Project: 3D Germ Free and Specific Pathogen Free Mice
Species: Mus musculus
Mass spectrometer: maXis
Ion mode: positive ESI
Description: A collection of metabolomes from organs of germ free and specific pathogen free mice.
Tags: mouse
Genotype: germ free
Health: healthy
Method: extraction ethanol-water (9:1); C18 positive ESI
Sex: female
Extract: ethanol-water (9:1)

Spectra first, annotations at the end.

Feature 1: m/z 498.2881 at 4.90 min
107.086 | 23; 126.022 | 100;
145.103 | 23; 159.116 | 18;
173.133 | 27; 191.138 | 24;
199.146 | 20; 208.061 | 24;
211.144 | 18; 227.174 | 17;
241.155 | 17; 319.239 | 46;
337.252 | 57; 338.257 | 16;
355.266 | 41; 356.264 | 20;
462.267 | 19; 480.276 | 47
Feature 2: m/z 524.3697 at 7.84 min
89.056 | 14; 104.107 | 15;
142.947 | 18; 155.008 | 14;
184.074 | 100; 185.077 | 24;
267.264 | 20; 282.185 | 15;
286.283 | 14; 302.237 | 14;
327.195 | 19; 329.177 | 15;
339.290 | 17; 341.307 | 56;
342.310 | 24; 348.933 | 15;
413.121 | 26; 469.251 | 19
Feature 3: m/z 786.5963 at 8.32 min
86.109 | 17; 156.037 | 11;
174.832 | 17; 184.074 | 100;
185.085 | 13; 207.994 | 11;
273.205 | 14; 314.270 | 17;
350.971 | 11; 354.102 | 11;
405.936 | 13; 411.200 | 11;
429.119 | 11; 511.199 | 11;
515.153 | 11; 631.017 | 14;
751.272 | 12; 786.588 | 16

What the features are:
1 (498.2881): The ion is C26H44NO6S+. Class: Steroids and steroid derivatives.
Peak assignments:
- m/z 107.086 C8H11+
- m/z 126.022 C2H8NO3S+
- m/z 173.133 C13H17+
- m/z 208.061 C10H10NO4+
- m/z 337.252 C24H33O+
- m/z 355.266 C21H39O2S+
- m/z 462.267 C26H40NO4S+
- m/z 480.276 C26H42NO5S+
2 (524.3697): [M+H]+ of LPC 18:0, C26H54NO7P (rule-based lipid annotation).
Peak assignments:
- m/z 104.107 C5H14NO+
- m/z 282.185 C19H24NO+
- m/z 327.195 C14H32O6P+
- m/z 339.290 C21H39O3+
- m/z 341.307 C21H41O3+
3 (786.5963): PC 36:2, C44H84NO8P, [M+H]+; phosphatidylcholine by its class-specific fragments. Only the total of carbons and double bonds is known.
Peak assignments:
- m/z 184.074 C5H15NO4P+
- m/z 273.205 C15H29O4+
- m/z 314.270 C18H36NO3+
